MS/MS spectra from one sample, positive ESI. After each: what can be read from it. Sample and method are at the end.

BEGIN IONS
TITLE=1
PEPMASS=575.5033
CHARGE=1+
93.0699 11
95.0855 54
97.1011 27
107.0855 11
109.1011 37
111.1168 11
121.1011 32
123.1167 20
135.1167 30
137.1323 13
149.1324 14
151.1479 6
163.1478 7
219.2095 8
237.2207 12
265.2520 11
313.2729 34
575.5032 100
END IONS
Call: Ion C37H67O4+, likely [M+H-H2O]+ of C37H68O5; structure open. Class: Glycerolipids. Estimated probability 0.93. Retention 2983 s.
Peaks: 575.5032 C37H67O4+ precursor | 313.2729 C19H37O3+ | 265.2520 C18H33O+ | 237.2207 C16H29O+ | 219.2095 C16H27+ | 163.1478 C12H19+ | 151.1479 C11H19+ | 149.1324 C11H17+ | 137.1323 C10H17+ | 135.1167 C10H15+ | 123.1167 C9H15+ | 121.1011 C9H13+ | 111.1168 C8H15+ | 109.1011 C8H13+ | 107.0855 C8H11+ | 97.1011 C7H13+ | 95.0855 C7H11+ | 93.0699 C7H9+

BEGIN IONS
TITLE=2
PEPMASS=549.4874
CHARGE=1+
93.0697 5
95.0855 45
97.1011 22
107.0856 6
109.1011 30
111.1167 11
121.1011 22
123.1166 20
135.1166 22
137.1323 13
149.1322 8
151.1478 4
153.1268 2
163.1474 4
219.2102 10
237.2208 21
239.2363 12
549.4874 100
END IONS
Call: Ion C35H65O4+, likely [M+H-H2O]+ of C35H66O5; structure open. Class: Glycerolipids. Estimated probability 0.92. Retention 2794 s.
Peaks: 549.4874 C35H65O4+ precursor | 239.2363 C16H31O+ | 237.2208 C16H29O+ | 219.2102 C16H27+ | 163.1474 C12H19+ | 153.1268 C10H17O+ | 151.1478 C11H19+ | 149.1322 C11H17+ | 137.1323 C10H17+ | 135.1166 C10H15+ | 123.1166 C9H15+ | 121.1011 C9H13+ | 111.1167 C8H15+ | 109.1011 C8H13+ | 107.0856 C8H11+ | 97.1011 C7H13+ | 95.0855 C7H11+ | 93.0697 C7H9+

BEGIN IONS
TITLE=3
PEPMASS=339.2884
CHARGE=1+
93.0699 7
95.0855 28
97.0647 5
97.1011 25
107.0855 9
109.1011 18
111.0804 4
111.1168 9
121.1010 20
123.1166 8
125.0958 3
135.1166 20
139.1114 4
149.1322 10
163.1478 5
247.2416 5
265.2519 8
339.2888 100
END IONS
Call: The ion is C21H39O3+. Estimated probability 1.00. Retention 3202 s.
Peaks: 339.2888 C21H39O3+ precursor | 265.2519 C18H33O+ (C3H6O2 lost) | 247.2416 C18H31+ (C3H8O3 lost) | 163.1478 C12H19+ (C9H20O3 lost) | 149.1322 C11H17+ (C10H22O3 lost) | 139.1114 C9H15O+ | 135.1166 C10H15+ | 125.0958 C8H13O+ | 123.1166 C9H15+ | 121.1010 C9H13+ | 111.1168 C8H15+ | 111.0804 C7H11O+ | 109.1011 C8H13+ | 107.0855 C8H11+ | 97.1011 C7H13+ | 97.0647 C6H9O+ | 95.0855 C7H11+ | 93.0699 C7H9+

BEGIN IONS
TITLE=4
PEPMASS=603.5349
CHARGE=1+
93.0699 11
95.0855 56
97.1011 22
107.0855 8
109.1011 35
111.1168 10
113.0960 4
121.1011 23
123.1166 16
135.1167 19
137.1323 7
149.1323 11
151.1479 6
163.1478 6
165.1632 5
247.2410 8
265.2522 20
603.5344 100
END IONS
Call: Ion C39H71O4+, likely [M+H-H2O]+ of C39H72O5; structure open. Class: Glycerolipids. Estimated probability 0.96. Retention 3129 s.
Peaks: 603.5344 C39H71O4+ precursor | 265.2522 C18H33O+ | 247.2410 C18H31+ | 165.1632 C12H21+ | 163.1478 C12H19+ | 151.1479 C11H19+ | 149.1323 C11H17+ | 137.1323 C10H17+ | 135.1167 C10H15+ | 123.1166 C9H15+ | 121.1011 C9H13+ | 113.0960 C7H13O+ | 111.1168 C8H15+ | 109.1011 C8H13+ | 107.0855 C8H11+ | 97.1011 C7H13+ | 95.0855 C7H11+ | 93.0699 C7H9+

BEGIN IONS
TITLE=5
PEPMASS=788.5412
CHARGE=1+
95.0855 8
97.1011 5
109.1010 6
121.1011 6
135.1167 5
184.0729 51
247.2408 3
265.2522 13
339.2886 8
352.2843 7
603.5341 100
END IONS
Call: Lipid: PS 36:2 (C42H78NO10P, [M+H]+). Retention 3174 s.
Peaks: 603.5341 C39H71O4+ (C3H8NO6P lost) | 352.2843 C21H38NO3+ | 339.2886 C21H39O3+ | 265.2522 C18H33O+ | 135.1167 C10H15+ | 121.1011 C9H13+ | 109.1010 C8H13+ | 97.1011 C7H13+ | 95.0855 C7H11+

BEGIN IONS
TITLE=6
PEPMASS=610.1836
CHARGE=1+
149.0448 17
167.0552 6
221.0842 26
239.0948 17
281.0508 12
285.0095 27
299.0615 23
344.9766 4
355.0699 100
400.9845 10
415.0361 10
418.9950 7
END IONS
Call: Not annotated. Retention 2616 s.

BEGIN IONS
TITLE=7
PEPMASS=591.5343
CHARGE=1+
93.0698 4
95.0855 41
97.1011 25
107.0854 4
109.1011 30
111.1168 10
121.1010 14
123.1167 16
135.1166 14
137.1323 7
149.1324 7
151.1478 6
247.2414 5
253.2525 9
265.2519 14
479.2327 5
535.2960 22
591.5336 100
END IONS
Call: Ion C38H71O4+, likely [M+H-H2O]+ of C38H72O5; structure open. Class: Glycerolipids. Estimated probability 0.94. Retention 3164 s.
Peaks: 591.5336 C38H71O4+ precursor | 265.2519 C18H33O+ | 253.2525 C17H33O+ | 247.2414 C18H31+ | 151.1478 C11H19+ | 149.1324 C11H17+ | 137.1323 C10H17+ | 135.1166 C10H15+ | 123.1167 C9H15+ | 121.1010 C9H13+ | 111.1168 C8H15+ | 109.1011 C8H13+ | 107.0854 C8H11+ | 97.1011 C7H13+ | 95.0855 C7H11+ | 93.0698 C7H9+

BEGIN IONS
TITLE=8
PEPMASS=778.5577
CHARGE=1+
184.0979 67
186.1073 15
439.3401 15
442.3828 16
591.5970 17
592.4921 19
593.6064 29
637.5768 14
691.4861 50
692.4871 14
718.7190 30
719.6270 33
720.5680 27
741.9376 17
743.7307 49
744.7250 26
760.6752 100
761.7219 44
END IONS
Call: Unknown. Retention 2885 s.

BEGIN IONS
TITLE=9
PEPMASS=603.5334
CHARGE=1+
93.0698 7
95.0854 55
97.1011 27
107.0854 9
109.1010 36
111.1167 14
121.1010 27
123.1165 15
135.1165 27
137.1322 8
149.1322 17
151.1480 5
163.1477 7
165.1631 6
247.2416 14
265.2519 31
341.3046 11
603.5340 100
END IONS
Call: Ion C39H71O4+, likely [M+H-H2O]+ of C39H72O5; structure open. Class: Glycerolipids. Estimated probability 0.96. Retention 3192 s.
Peaks: 603.5340 C39H71O4+ precursor | 341.3046 C21H41O3+ | 265.2519 C18H33O+ | 247.2416 C18H31+ | 165.1631 C12H21+ | 163.1477 C12H19+ | 151.1480 C11H19+ | 149.1322 C11H17+ | 137.1322 C10H17+ | 135.1165 C10H15+ | 123.1165 C9H15+ | 121.1010 C9H13+ | 111.1167 C8H15+ | 109.1010 C8H13+ | 107.0854 C8H11+ | 97.1011 C7H13+ | 95.0854 C7H11+ | 93.0698 C7H9+

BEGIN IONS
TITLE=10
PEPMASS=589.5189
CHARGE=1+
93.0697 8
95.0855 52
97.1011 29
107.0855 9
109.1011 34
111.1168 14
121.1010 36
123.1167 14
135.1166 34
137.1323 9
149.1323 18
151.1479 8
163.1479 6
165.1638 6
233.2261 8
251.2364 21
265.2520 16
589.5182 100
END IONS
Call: Ion C38H69O4+, likely [M+H-H2O]+ of C38H70O5; structure open. Class: Glycerolipids. Estimated probability 0.94. Retention 2972 s.
Peaks: 589.5182 C38H69O4+ precursor | 265.2520 C18H33O+ | 251.2364 C17H31O+ | 233.2261 C17H29+ | 165.1638 C12H21+ | 163.1479 C12H19+ | 151.1479 C11H19+ | 149.1323 C11H17+ | 137.1323 C10H17+ | 135.1166 C10H15+ | 123.1167 C9H15+ | 121.1010 C9H13+ | 111.1168 C8H15+ | 109.1011 C8H13+ | 107.0855 C8H11+ | 97.1011 C7H13+ | 95.0855 C7H11+ | 93.0697 C7H9+

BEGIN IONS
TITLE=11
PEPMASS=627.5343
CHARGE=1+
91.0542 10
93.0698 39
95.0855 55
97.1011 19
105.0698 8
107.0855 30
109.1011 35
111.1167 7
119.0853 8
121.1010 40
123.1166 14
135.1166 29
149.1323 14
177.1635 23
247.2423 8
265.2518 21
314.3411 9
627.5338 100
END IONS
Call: Ion C41H71O4+, likely [M+H-H2O]+ of C41H72O5; structure open. Class: Glycerolipids. Estimated probability 0.99. Retention 3020 s.
Peaks: 627.5338 C41H71O4+ precursor | 265.2518 C18H33O+ | 247.2423 C18H31+ | 177.1635 C13H21+ | 149.1323 C11H17+ | 135.1166 C10H15+ | 123.1166 C9H15+ | 121.1010 C9H13+ | 119.0853 C9H11+ | 111.1167 C8H15+ | 109.1011 C8H13+ | 107.0855 C8H11+ | 105.0698 C8H9+ | 97.1011 C7H13+ | 95.0855 C7H11+ | 93.0698 C7H9+ | 91.0542 C7H7+

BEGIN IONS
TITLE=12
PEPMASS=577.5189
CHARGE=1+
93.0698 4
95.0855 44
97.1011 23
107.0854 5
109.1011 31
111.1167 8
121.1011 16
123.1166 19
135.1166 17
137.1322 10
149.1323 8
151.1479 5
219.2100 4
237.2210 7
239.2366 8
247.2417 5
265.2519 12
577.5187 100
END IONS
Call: The ion is C37H69O4+. Class: Glycerolipids. Estimated probability 1.00. Retention 3093 s.
Peaks: 577.5187 C37H69O4+ precursor | 265.2519 C18H33O+ | 247.2417 C18H31+ | 239.2366 C16H31O+ | 237.2210 C16H29O+ | 219.2100 C16H27+ | 151.1479 C11H19+ | 149.1323 C11H17+ | 137.1322 C10H17+ | 135.1166 C10H15+ | 123.1166 C9H15+ | 121.1011 C9H13+ | 111.1167 C8H15+ | 109.1011 C8H13+ | 107.0854 C8H11+ | 97.1011 C7H13+ | 95.0855 C7H11+ | 93.0698 C7H9+

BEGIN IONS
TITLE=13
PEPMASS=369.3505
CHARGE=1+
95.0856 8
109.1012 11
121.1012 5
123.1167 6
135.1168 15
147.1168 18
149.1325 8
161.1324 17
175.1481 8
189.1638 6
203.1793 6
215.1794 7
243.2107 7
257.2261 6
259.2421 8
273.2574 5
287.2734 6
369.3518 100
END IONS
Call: The ion is C27H45+. Class: Steroids and steroid derivatives. Estimated probability 1.00. Retention 3185 s.
Peaks: 369.3518 C27H45+ precursor | 287.2734 C21H35+ (C6H10 lost) | 273.2574 C20H33+ (C7H12 lost) | 259.2421 C19H31+ (C8H14 lost) | 257.2261 C19H29+ (C8H16 lost) | 243.2107 C18H27+ (C9H18 lost) | 215.1794 C16H23+ (C11H22 lost) | 203.1793 C15H23+ (C12H22 lost) | 189.1638 C14H21+ (C13H24 lost) | 175.1481 C13H19+ (C14H26 lost) | 161.1324 C12H17+ | 149.1325 C11H17+ | 147.1168 C11H15+ | 135.1168 C10H15+ | 123.1167 C9H15+ | 121.1012 C9H13+ | 109.1012 C8H13+ | 95.0856 C7H11+

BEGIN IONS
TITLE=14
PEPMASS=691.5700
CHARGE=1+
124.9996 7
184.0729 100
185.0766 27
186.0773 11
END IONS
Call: Fragments are those of a sphingomyelin. Mass fits SM 33:0;O2, C38H79N2O6P, as [M+H]+. Only the total of carbons and double bonds is known. Retention 3016 s.
Peaks: 184.0729 C5H15NO4P+ | 124.9996 C2H6O4P+

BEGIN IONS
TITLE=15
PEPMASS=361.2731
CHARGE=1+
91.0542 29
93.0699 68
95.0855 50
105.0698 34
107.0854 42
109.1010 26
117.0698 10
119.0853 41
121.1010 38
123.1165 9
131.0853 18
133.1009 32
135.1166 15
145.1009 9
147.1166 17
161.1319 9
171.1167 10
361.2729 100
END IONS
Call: The ion is C23H37O3+. Estimated probability 1.00. Retention 2871 s.
Peaks: 361.2729 C23H37O3+ precursor | 171.1167 C13H15+ (C10H22O3 lost) | 161.1319 C12H17+ | 147.1166 C11H15+ | 145.1009 C11H13+ | 135.1166 C10H15+ | 133.1009 C10H13+ | 131.0853 C10H11+ | 123.1165 C9H15+ | 121.1010 C9H13+ | 119.0853 C9H11+ | 117.0698 C9H9+ | 109.1010 C8H13+ | 107.0854 C8H11+ | 105.0698 C8H9+ | 95.0855 C7H11+ | 93.0699 C7H9+ | 91.0542 C7H7+

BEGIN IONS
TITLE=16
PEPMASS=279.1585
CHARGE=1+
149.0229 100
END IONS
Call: Ion C16H23O4+, likely [M+H]+ of C16H22O4; structure open. Class: Benzene and substituted derivatives. Estimated probability 0.90. Retention 3215 s.
Peaks: 149.0229 C8H5O3+ (C8H18O lost)
Structure candidates for C16H22O4 [M+H]+, most likely first: Diisobutyl phthalate, CC(C)COC(=O)c1ccccc1C(=O)OCC(C)C (0.30) | Dibutyl phthalate, CCCCOC(=O)c1ccccc1C(=O)OCCCC (0.05) | Octyl hydrogen phthalate, CCCCCCCCOC(=O)c1ccccc1C(=O)O (0.05) | none of these (0.60)

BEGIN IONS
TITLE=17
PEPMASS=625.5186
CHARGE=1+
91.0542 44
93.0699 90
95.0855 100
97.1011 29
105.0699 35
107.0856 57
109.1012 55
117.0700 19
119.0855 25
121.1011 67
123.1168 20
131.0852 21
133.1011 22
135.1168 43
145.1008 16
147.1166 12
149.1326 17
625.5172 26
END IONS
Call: Ion C41H69O4+, likely [M+H-H2O]+ of C41H70O5; structure open. Class: Glycerolipids. Estimated probability 0.95. Retention 2975 s.
Peaks: 625.5172 C41H69O4+ precursor | 149.1326 C11H17+ | 147.1166 C11H15+ | 145.1008 C11H13+ | 135.1168 C10H15+ | 133.1011 C10H13+ | 131.0852 C10H11+ | 123.1168 C9H15+ | 121.1011 C9H13+ | 119.0855 C9H11+ | 117.0700 C9H9+ | 109.1012 C8H13+ | 107.0856 C8H11+ | 105.0699 C8H9+ | 97.1011 C7H13+ | 95.0855 C7H11+ | 93.0699 C7H9+ | 91.0542 C7H7+

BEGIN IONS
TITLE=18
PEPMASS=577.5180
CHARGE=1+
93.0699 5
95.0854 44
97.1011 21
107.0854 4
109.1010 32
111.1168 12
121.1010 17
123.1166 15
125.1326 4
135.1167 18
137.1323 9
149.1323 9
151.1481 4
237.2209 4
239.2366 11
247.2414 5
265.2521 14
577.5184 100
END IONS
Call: The ion is C37H69O4+. Class: Glycerolipids. Estimated probability 1.00. Retention 3155 s.
Peaks: 577.5184 C37H69O4+ precursor | 265.2521 C18H33O+ | 247.2414 C18H31+ | 239.2366 C16H31O+ | 237.2209 C16H29O+ | 151.1481 C11H19+ | 149.1323 C11H17+ | 137.1323 C10H17+ | 135.1167 C10H15+ | 125.1326 C9H17+ | 123.1166 C9H15+ | 121.1010 C9H13+ | 111.1168 C8H15+ | 109.1010 C8H13+ | 107.0854 C8H11+ | 97.1011 C7H13+ | 95.0854 C7H11+ | 93.0699 C7H9+

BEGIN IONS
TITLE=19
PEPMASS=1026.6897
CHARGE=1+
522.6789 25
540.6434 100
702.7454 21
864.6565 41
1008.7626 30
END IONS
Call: No confident match or formula. Retention 3159 s.

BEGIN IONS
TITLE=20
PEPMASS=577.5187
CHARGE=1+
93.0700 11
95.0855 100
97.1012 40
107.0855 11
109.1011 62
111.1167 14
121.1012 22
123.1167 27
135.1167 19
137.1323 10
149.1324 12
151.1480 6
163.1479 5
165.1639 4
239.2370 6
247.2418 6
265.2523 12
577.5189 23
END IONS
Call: The ion is C37H69O4+. Class: Glycerolipids. Estimated probability 1.00. Retention 3030 s.
Peaks: 577.5189 C37H69O4+ precursor | 265.2523 C18H33O+ | 247.2418 C18H31+ | 239.2370 C16H31O+ | 163.1479 C12H19+ | 151.1480 C11H19+ | 149.1324 C11H17+ | 137.1323 C10H17+ | 135.1167 C10H15+ | 123.1167 C9H15+ | 121.1012 C9H13+ | 111.1167 C8H15+ | 109.1011 C8H13+ | 107.0855 C8H11+ | 97.1012 C7H13+ | 95.0855 C7H11+ | 93.0700 C7H9+

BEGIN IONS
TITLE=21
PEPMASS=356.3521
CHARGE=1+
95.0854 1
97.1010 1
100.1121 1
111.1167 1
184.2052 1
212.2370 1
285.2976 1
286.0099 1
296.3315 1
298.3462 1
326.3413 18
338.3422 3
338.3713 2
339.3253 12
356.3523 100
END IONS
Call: Ion C22H46NO2+, likely [M+H]+ of C22H45NO2; structure open. Estimated probability 0.92. Retention 2728 s.
Peaks: 356.3523 C22H46NO2+ precursor | 339.3253 C22H43O2+ (NH3 lost) | 338.3422 C22H44NO+ (H2O lost) | 326.3413 C21H44NO+ (CH2O lost) | 298.3462 C20H44N+ (C2H2O2 lost) | 296.3315 C20H42N+ (C2H4O2 lost) | 97.1010 C7H13+ | 95.0854 C7H11+

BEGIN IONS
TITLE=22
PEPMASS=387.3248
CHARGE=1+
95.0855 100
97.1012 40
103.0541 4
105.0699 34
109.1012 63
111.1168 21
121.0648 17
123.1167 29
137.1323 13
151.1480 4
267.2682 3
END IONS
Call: The ion is C26H43O2+. Estimated probability 0.99. Retention 3180 s.
Peaks: 151.1480 C11H19+ | 137.1323 C10H17+ | 123.1167 C9H15+ | 121.0648 C8H9O+ | 111.1168 C8H15+ | 109.1012 C8H13+ | 105.0699 C8H9+ | 103.0541 C8H7+ | 97.1012 C7H13+ | 95.0855 C7H11+
Structure candidates for C26H42O2 [M+H]+, most likely first: 2-phenylethenyl octadecanoate, CCCCCCCCCCCCCCCCCC(=O)OC=Cc1ccccc1 (0.31) | 1-Phenyl-1,3-eicosanedione, CCCCCCCCCCCCCCCCCC(=O)CC(=O)c1ccccc1 (0.13) | (4-ethenylphenyl) octadecanoate, C=Cc1ccc(OC(=O)CCCCCCCCCCCCCCCCC)cc1 (0.07) | none of these (0.49)

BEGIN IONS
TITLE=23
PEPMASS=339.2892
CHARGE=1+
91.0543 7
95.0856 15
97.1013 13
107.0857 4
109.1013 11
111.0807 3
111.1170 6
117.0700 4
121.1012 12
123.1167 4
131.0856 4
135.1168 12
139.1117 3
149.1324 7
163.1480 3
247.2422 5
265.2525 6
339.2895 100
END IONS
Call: The ion is C21H39O3+. Estimated probability 1.00. Retention 2769 s.
Peaks: 339.2895 C21H39O3+ precursor | 265.2525 C18H33O+ (C3H6O2 lost) | 247.2422 C18H31+ (C3H8O3 lost) | 163.1480 C12H19+ (C9H20O3 lost) | 149.1324 C11H17+ (C10H22O3 lost) | 139.1117 C9H15O+ | 135.1168 C10H15+ | 131.0856 C10H11+ | 123.1167 C9H15+ | 121.1012 C9H13+ | 117.0700 C9H9+ | 111.1170 C8H15+ | 111.0807 C7H11O+ | 109.1013 C8H13+ | 107.0857 C8H11+ | 97.1013 C7H13+ | 95.0856 C7H11+ | 91.0543 C7H7+

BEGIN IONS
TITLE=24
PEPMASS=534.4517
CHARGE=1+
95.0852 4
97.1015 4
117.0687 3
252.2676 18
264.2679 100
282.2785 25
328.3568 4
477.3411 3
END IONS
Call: The ion is C33H60NO4+. Class: Sphingolipids. Estimated probability 0.95. Retention 3004 s.
Peaks: 328.3568 C21H46NO+ | 282.2785 C18H36NO+ | 264.2679 C18H34N+ | 252.2676 C17H34N+

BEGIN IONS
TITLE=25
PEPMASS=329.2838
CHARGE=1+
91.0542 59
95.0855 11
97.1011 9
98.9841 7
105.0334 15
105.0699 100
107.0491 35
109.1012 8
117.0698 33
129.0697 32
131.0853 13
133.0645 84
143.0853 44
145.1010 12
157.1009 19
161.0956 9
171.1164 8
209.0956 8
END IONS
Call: The ion is C23H37O+. Estimated probability 0.96. Retention 2737 s.
Peaks: 171.1164 C13H15+ (C10H22O lost) | 161.0956 C11H13O+ (C12H24 lost) | 157.1009 C12H13+ (C11H24O lost) | 145.1010 C11H13+ (C12H24O lost) | 143.0853 C11H11+ (C12H26O lost) | 133.0645 C9H9O+ (C14H28 lost) | 131.0853 C10H11+ (C13H26O lost) | 129.0697 C10H9+ | 117.0698 C9H9+ | 109.1012 C8H13+ | 107.0491 C7H7O+ | 105.0699 C8H9+ | 105.0334 C7H5O+ | 97.1011 C7H13+ | 95.0855 C7H11+ | 91.0542 C7H7+

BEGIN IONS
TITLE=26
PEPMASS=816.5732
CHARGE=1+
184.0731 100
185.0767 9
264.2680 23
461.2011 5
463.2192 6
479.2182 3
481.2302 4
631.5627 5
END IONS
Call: [M+H]+ of PS 38:2, C44H82NO10P. Estimated probability 0.93. Retention 2837 s.
Peaks: 631.5627 C41H75O4+ (C3H8NO6P lost) | 264.2680 C18H34N+ | 184.0731 C5H15NO4P+

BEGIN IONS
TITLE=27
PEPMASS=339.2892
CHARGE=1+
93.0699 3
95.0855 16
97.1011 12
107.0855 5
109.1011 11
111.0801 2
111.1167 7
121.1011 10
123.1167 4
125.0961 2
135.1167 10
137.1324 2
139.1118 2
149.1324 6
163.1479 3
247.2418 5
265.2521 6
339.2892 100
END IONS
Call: The ion is C21H39O3+. Estimated probability 1.00. Retention 2833 s.
Peaks: 339.2892 C21H39O3+ precursor | 265.2521 C18H33O+ (C3H6O2 lost) | 247.2418 C18H31+ (C3H8O3 lost) | 163.1479 C12H19+ (C9H20O3 lost) | 149.1324 C11H17+ (C10H22O3 lost) | 139.1118 C9H15O+ | 137.1324 C10H17+ | 135.1167 C10H15+ | 125.0961 C8H13O+ | 123.1167 C9H15+ | 121.1011 C9H13+ | 111.1167 C8H15+ | 111.0801 C7H11O+ | 109.1011 C8H13+ | 107.0855 C8H11+ | 97.1011 C7H13+ | 95.0855 C7H11+ | 93.0699 C7H9+

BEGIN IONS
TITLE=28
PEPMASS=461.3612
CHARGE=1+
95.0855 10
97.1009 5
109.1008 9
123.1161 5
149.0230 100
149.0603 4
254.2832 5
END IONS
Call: The ion is C29H49O4+. Class: Benzene and substituted derivatives. Estimated probability 0.98. Retention 3216 s.
Peaks: 149.0230 C8H5O3+ | 123.1161 C9H15+ | 109.1008 C8H13+ | 97.1009 C7H13+ | 95.0855 C7H11+

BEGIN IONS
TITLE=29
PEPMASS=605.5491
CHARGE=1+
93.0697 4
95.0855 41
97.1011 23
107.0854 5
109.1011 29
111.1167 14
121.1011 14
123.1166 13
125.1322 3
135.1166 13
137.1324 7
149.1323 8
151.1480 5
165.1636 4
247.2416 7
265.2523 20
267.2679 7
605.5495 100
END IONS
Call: Ion C39H73O4+, likely [M+H-H2O]+ of C39H74O5; structure open. Class: Glycerolipids. Estimated probability 0.95. Retention 3259 s.
Peaks: 605.5495 C39H73O4+ precursor | 267.2679 C18H35O+ | 265.2523 C18H33O+ | 247.2416 C18H31+ | 165.1636 C12H21+ | 151.1480 C11H19+ | 149.1323 C11H17+ | 137.1324 C10H17+ | 135.1166 C10H15+ | 125.1322 C9H17+ | 123.1166 C9H15+ | 121.1011 C9H13+ | 111.1167 C8H15+ | 109.1011 C8H13+ | 107.0854 C8H11+ | 97.1011 C7H13+ | 95.0855 C7H11+ | 93.0697 C7H9+

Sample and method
Source: Homo sapiens
Acquired on: LTQ Orbitrap Velos
Preparation in this study: MPLEx chloroform/methanol extraction of cells; lipid (organic) phase dried and analysed by reversed-phase LC-MS/MS on LTQ Orbitrap Velos, positive mode, HSS T3 column.
Study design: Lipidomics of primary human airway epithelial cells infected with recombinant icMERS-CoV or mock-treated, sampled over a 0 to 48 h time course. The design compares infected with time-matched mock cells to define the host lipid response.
Time: 0 h
Method: lipidomics, positive mode, LC-MS/MS, LTQ Orbitrap Velos
Extract: MPLEx chloroform/methanol, lipid phase
Material: primary human airway epithelial cells
Treatment: icMERS-CoV infection
Title: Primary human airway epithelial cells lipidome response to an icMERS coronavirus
